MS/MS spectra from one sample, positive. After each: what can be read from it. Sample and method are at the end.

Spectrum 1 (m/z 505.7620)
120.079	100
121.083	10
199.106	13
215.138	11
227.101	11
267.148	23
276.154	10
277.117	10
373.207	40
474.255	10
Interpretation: No annotation. tR 201 s.

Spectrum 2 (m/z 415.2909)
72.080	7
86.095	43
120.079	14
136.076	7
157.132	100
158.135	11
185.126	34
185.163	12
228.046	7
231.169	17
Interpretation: Likely formula C20H38N4O5 ([M+H]+, ion C20H39N4O5+). Estimated probability 0.97. tR 202 s.
Fragment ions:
- 72.080 C4H10N+
- 86.095 C5H12N+
- 120.079 C8H10N+
- 136.076 C8H10NO+
- 157.132 C8H17N2O+
- 185.126 C9H17N2O2+
- 185.163 C10H21N2O+
- 231.169 C11H23N2O3+

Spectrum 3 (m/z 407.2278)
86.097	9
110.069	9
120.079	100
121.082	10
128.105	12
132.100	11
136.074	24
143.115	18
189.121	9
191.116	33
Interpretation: Likely formula C20H30N4O5 ([M+H]+, ion C20H31N4O5+). Estimated probability 0.96. tR 203 s.
Fragment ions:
- 86.097 C5H12N+
- 110.069 C5H8N3+
- 120.079 C8H10N+
- 128.105 C7H14NO+
- 132.100 C6H14NO2+
- 136.074 C8H10NO+
- 143.115 C7H15N2O+
- 189.121 C8H17N2O3+
- 191.116 C11H15N2O+

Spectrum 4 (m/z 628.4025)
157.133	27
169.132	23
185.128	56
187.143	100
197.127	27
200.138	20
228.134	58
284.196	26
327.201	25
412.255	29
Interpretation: Likely formula C29H53N7O8 ([M+H]+, ion C29H54N7O8+). Estimated probability 0.94. tR 204 s.
Fragment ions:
- 157.133 C8H17N2O+
- 169.132 C9H17N2O+
- 185.128 C9H17N2O2+
- 187.143 C9H19N2O2+
- 197.127 C10H17N2O2+
- 200.138 C9H18N3O2+
- 412.255 C19H34N5O5+

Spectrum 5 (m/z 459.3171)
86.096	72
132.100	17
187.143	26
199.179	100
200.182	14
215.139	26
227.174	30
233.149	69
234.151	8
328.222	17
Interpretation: Likely formula C22H42N4O6 ([M+H]+, ion C22H43N4O6+). Estimated probability 0.99. tR 214 s.
Fragment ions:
- 86.096 C5H12N+
- 187.143 C9H19N2O2+
- 199.179 C11H23N2O+
- 215.139 C10H19N2O3+
- 227.174 C12H23N2O2+
- 233.149 C10H21N2O4+

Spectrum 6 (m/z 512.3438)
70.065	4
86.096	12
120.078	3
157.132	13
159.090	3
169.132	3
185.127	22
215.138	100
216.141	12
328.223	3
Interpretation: Likely formula C25H45N5O6 ([M+H]+, ion C25H46N5O6+). Estimated probability 0.93. tR 217 s.
Fragment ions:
- 70.065 C4H8N+
- 86.096 C5H12N+
- 157.132 C8H17N2O+
- 185.127 C9H17N2O2+
- 215.138 C10H19N2O3+

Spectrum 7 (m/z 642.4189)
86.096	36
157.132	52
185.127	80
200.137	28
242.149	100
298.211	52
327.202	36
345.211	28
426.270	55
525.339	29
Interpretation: Likely formula C30H55N7O8 ([M+H]+, ion C30H56N7O8+). Estimated probability 0.98. tR 218 s.
Fragment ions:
- 86.096 C5H12N+
- 157.132 C8H17N2O+
- 185.127 C9H17N2O2+
- 200.137 C9H18N3O2+
- 242.149 C11H20N3O3+
- 298.211 C15H28N3O3+
- 345.211 C15H29N4O5+
- 426.270 C20H36N5O5+

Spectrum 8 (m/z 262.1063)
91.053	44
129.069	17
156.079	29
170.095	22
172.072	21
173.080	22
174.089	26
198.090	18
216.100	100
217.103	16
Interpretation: Likely formula C14H15NO4 ([M+H]+, ion C14H16NO4+). Estimated probability 0.90. tR 225 s.
Fragment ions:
- 91.053 C7H7+
- 129.069 C10H9+
- 156.079 C11H10N+
- 170.095 C12H12N+ (loss of C2H4O4)
- 173.080 C8H13O4+ (loss of C6H3N)
- 174.089 C11H12NO+ (loss of C3H4O3)
- 198.090 C13H12NO+ (loss of CH2O2 + H2O)
- 216.100 C13H14NO2+ (loss of CH2O2)

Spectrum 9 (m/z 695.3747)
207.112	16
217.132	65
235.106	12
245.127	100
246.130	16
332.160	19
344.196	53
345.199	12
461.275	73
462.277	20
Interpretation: Likely formula C36H50N6O8 ([M+H]+, ion C36H51N6O8+). Estimated probability 0.95. tR 230 s.
Fragment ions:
- 207.112 C11H15N2O2+
- 217.132 C13H17N2O+
- 235.106 C12H15N2O3+
- 245.127 C14H17N2O2+
Candidates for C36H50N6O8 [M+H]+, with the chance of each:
- CC(NC(=O)C(N)Cc1ccc(O)cc1)C(=O)N1CCCC1C(=O)NC(Cc1ccccc1)C(=O)NC(C(=O)NC(C(=O)O)C(C)C)C(C)C (in silico) 0.22
- something else 0.78

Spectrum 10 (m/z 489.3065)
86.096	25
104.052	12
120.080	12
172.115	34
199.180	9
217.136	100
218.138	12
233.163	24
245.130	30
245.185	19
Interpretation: Likely formula C23H44N4O5S ([M+H]+, ion C23H45N4O5S+). Estimated probability 0.96. tR 231 s.
Fragment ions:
- 86.096 C5H12N+
- 104.052 C4H10NS+
- 120.080 C8H10N+
- 172.115 C9H18NS+
- 199.180 C11H23N2O+
- 217.136 C10H21N2OS+
- 233.163 C14H21N2O+
- 245.185 C12H25N2O3+

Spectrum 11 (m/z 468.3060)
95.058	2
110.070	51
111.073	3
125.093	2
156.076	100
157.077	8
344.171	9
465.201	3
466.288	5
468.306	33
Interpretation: Likely formula C24H41N3O6 ([M+H]+, ion C24H42N3O6+). Class: Carboxylic acids and derivatives. Estimated probability 0.94. tR 232 s.
Fragment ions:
- 110.070 C5H8N3+
- 156.076 C6H10N3O2+
- 468.306 C24H42N3O6+ (precursor)

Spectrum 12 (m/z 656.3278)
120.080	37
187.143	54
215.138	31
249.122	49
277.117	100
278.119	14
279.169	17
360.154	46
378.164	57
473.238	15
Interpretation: Likely formula C33H45N5O9 ([M+H]+, ion C33H46N5O9+). Estimated probability 0.99. tR 233 s.
Fragment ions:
- 120.080 C8H10N+
- 187.143 C9H19N2O2+
- 215.138 C10H19N2O3+
- 249.122 C13H17N2O3+
- 277.117 C14H17N2O4+
- 279.169 C15H23N2O3+
Candidates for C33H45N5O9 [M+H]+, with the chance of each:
- CCC(C)C(NC(=O)C(NC(=O)C(CCC(=O)O)NC(=O)C(N)Cc1ccccc1)C(C)O)C(=O)NC(Cc1ccccc1)C(=O)O (in silico) 0.12
- CC(C)CC(NC(=O)C(NC(=O)C(CCC(=O)O)NC(=O)C(N)Cc1ccccc1)C(C)O)C(=O)NC(Cc1ccccc1)C(=O)O (in silico) 0.07
- something else 0.81

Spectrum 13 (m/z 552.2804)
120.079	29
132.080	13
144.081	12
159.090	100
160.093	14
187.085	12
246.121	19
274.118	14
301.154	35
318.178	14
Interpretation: Likely formula C29H37N5O6 ([M+H]+, ion C29H38N5O6+). Class: Polypeptides. Estimated probability 0.96. tR 238 s.
Fragment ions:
- 120.079 C8H10N+
- 132.080 C9H10N+
- 144.081 C10H10N+
- 159.090 C10H11N2+
- 187.085 C11H11N2O+
- 246.121 C13H16N3O2+
- 318.178 C17H24N3O3+

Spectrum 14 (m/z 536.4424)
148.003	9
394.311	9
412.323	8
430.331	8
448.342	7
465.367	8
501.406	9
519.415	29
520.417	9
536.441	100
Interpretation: Likely formula C31H57N3O4 ([M+H]+, ion C31H58N3O4+). Class: Steroids and steroid derivatives. Estimated probability 0.94. tR 240 s.
Fragment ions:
- 448.342 C27H46NO4+ (loss of C4H12N2)
- 465.367 C27H49N2O4+ (loss of C4H9N)
- 519.415 C31H55N2O4+ (loss of NH3)
- 536.441 C31H58N3O4+ (precursor)
Candidates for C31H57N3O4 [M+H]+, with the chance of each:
- CC(CCC(=O)NCCCNCCCCN)C1CCC2C3C(O)C(O)C4CC(O)CCC4(C)C3CCC12C (in silico) 0.11
- Spermidine-CA, CC(CCC(=O)NCCCNCCCCN)C1CCC2C3C(O)CC4CC(O)CCC4(C)C3CC(O)C12C (in silico) 0.03
- something else 0.86

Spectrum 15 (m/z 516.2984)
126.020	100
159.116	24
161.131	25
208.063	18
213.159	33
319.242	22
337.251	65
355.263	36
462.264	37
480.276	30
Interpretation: Level 3: C26H45NO7S | [M+H]+ | taurohyocholic acid or isomer | CC(CCC(=O)NCCS(=O)(=O)O)C1CCC2C3C(O)C(O)C4CC(O)CCC4(C)C3CCC12C. tR 242 s.
Fragment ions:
- 126.020 C2H8NO3S+
- 159.116 C12H15+
- 161.131 C12H17+
- 208.063 C7H14NO4S+
- 462.264 C26H40NO4S+ (loss of 3 H2O)
- 480.276 C26H42NO5S+ (loss of 2 H2O)

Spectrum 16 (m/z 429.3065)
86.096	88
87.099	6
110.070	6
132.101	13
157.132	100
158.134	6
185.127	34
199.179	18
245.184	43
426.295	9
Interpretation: Likely formula C21H40N4O5 ([M+H]+, ion C21H41N4O5+). Estimated probability 0.95. tR 244 s.
Fragment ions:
- 86.096 C5H12N+
- 110.070 C5H8N3+
- 132.101 C6H14NO2+
- 157.132 C8H17N2O+
- 185.127 C9H17N2O2+
- 199.179 C11H23N2O+
- 245.184 C12H25N2O3+

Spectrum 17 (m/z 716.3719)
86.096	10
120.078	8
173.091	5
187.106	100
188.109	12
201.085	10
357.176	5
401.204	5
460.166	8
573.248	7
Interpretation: No confident match or formula. tR 248 s.

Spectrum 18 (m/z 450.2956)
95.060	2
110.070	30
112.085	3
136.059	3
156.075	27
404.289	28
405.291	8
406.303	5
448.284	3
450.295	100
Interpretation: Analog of FA 18:2 amide of histidine; mass difference +31.9898, +O2. Likely C24H39N3O5, observed as [M+H]+. The formula is firmer than the structure. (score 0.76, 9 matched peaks). tR 249 s.
Fragment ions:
- 95.060 C5H7N2+
- 110.070 C5H8N3+
- 112.085 C5H10N3+
- 156.075 C6H10N3O2+
- 404.289 C23H38N3O3+ (loss of CH2O2)
- 450.295 C24H40N3O5+ (precursor)

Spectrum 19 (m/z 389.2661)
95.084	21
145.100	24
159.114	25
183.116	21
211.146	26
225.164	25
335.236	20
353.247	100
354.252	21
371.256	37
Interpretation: C24H40O6, seen as [M+H-2H2O]+. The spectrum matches 3alpha,6beta,7beta,12alpha-Tetrahydroxy-5beta-cholan-24-oic Acid, CC(CCC(=O)O)C1CCC2C3C(O)C(O)C4CC(O)CCC4(C)C3CC(O)C12C (MSI level 2). tR 253 s.
Fragment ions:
- 95.084 C7H11+
- 145.100 C11H13+
- 183.116 C14H15+
- 211.146 C16H19+
- 225.164 C17H21+
- 335.236 C24H31O+ (loss of 3 H2O)
- 353.247 C24H33O2+ (loss of 2 H2O)
- 371.256 C24H35O3+ (loss of H2O)

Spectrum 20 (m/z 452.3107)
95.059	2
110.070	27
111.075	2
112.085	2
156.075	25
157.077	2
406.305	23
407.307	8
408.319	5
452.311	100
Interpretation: Level 3: related to FA 18:2 amide of histidine, with +H2O2 (+34.0055 Da). So [M+H]+ of C24H41N3O5. Suggests two hydroxyls across a double bond. The link is tentative. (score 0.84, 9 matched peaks). tR 256 s.
Fragment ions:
- 95.059 C5H7N2+
- 110.070 C5H8N3+
- 112.085 C5H10N3+
- 156.075 C6H10N3O2+
- 406.305 C23H40N3O3+ (loss of CH2O2)
- 452.311 C24H42N3O5+ (precursor)

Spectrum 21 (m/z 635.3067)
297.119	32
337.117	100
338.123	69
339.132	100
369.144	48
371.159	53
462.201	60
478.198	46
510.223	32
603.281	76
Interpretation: Likely formula C34H42N4O8 ([M+H]+, ion C34H43N4O8+). Estimated probability 0.93. tR 257 s.
Fragment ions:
- 338.123 C16H20NO7+
- 603.281 C33H39N4O7+ (loss of CH4O)
Candidates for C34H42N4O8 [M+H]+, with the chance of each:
- CCC1=C(C)C(Cc2[nH]c(C3c4[nH]c(CC5NC(=O)C(C)=C5CCO)c(C)c4C(=O)C3C(=O)OC)c(CCC(=O)O)c2C)NC1=O (in silico) 0.21
- something else 0.79

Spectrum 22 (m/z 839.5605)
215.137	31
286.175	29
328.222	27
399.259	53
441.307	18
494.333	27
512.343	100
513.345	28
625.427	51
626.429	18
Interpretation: Unknown. tR 259 s.

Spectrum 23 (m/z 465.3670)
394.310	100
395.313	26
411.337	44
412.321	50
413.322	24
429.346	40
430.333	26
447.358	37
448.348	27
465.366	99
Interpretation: [M+H]+ of C27H48N2O4: 1,3-diaminopropane-CA, CC(CCC(=O)NCCCN)C1CCC2C3C(O)CC4CC(O)CCC4(C)C3CC(O)C12C, or an isomer much like it. Estimated probability 0.92. tR 259 s.
Fragment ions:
- 394.310 C27H40NO+ (loss of H9NO3)
- 411.337 C27H43N2O+ (loss of 3 H2O)
- 429.346 C27H45N2O2+ (loss of 2 H2O)
- 447.358 C27H47N2O3+ (loss of H2O)
- 465.366 C27H49N2O4+ (precursor)
Candidates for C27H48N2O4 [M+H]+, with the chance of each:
- 1,3-diaminopropane-CA, CC(CCC(=O)NCCCN)C1CCC2C3C(O)CC4CC(O)CCC4(C)C3CC(O)C12C 0.36
- CC(CCC(=O)NCCCN)C1CCC2C3C(O)C(O)C4CC(O)CCC4(C)C3CCC12C (in silico) 0.03
- something else 0.61

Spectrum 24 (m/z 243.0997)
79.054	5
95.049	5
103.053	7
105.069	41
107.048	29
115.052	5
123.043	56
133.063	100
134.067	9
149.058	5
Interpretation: [M+H]+ of Equol (C15H14O3); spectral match. Oc1ccc(C2COc3cc(O)ccc3C2)cc1. tR 261 s.
Fragment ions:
- 79.054 C6H7+
- 103.053 C8H7+
- 105.069 C8H9+
- 107.048 C7H7O+ hydroxybenzyl
- 115.052 C9H7+
- 123.043 C7H7O2+
- 133.063 C9H9O+
- 149.058 C9H9O2+ (loss of C6H6O)

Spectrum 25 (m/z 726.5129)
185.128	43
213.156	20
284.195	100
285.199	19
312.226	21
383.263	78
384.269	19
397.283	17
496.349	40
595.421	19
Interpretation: Likely formula C36H67N7O8 ([M+H]+, ion C36H68N7O8+). Estimated probability 0.90. tR 262 s.
Fragment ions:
- 185.128 C9H17N2O2+
- 284.195 C14H26N3O3+
- 312.226 C16H30N3O3+
- 496.349 C25H46N5O5+

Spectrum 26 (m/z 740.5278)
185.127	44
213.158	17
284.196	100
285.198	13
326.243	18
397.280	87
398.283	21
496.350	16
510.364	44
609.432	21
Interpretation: Likely formula C37H69N7O8 ([M+H]+, ion C37H70N7O8+). Class: Carboxylic acids and derivatives. Estimated probability 0.94. tR 269 s.
Fragment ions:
- 185.127 C9H17N2O2+
- 213.158 C11H21N2O2+
- 284.196 C14H26N3O3+
- 496.350 C25H46N5O5+
- 510.364 C26H48N5O5+

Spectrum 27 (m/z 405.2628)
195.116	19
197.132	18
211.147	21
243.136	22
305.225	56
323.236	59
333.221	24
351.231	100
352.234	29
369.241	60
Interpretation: [M+H]+, C24H36O5, CC(CCC(=O)O)C1CCC2C3C(=O)CC4CC(O)CCC4(C)C3CC(=O)C12C, 3a-7,12-diketo-cholanic-acid [level 2]. tR 277 s.
Fragment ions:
- 195.116 C15H15+
- 197.132 C15H17+
- 211.147 C16H19+
- 243.136 C16H19O2+
- 305.225 C23H29+
- 323.236 C23H31O+ (loss of CH6O4)
- 333.221 C24H29O+ (loss of H8O4)
- 351.231 C24H31O2+ (loss of 3 H2O)
- 369.241 C24H33O3+ (loss of 2 H2O)

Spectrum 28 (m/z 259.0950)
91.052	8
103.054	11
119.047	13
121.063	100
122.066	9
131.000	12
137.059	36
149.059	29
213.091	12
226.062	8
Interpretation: C15H14O4, seen as [M+H]+; assigned to O-Desmethylangolensin, CC(C(=O)c1ccc(O)cc1O)c1ccc(O)cc1. Estimated probability 0.91. tR 278 s.
Fragment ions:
- 91.052 C7H7+ benzyl/tropylium
- 103.054 C8H7+
- 119.047 C8H7O+
- 121.063 C8H9O+
- 137.059 C8H9O2+
- 149.059 C9H9O2+
- 213.091 C14H13O2+ (loss of CH2O2)
Candidates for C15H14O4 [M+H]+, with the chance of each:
- O-Desmethylangolensin, CC(C(=O)c1ccc(O)cc1O)c1ccc(O)cc1 0.91
- something else 0.09

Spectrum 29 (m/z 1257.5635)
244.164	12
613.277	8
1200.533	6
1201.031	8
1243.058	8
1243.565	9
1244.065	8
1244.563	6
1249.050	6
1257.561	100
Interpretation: No annotation. tR 284 s.

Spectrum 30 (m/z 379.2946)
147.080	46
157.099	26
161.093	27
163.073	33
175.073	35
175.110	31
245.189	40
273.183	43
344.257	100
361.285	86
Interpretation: Likely formula C22H38N2O3 ([M+H]+, ion C22H39N2O3+). Estimated probability 0.77. tR 290 s.
Fragment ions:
- 147.080 C10H11O+
- 157.099 C12H13+
- 163.073 C10H11O2+
- 175.073 C11H11O2+
- 175.110 C12H15O+
- 245.189 C17H25O+
- 344.257 C22H34NO2+ (loss of H2O + NH3)
- 361.285 C22H37N2O2+ (loss of H2O)

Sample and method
Source: Mus musculus
Mass spectrometer: maXis
Study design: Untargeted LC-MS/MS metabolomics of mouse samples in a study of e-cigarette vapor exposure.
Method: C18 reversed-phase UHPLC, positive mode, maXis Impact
Extract: methanol
Project: SEED - - E-cig
Accession: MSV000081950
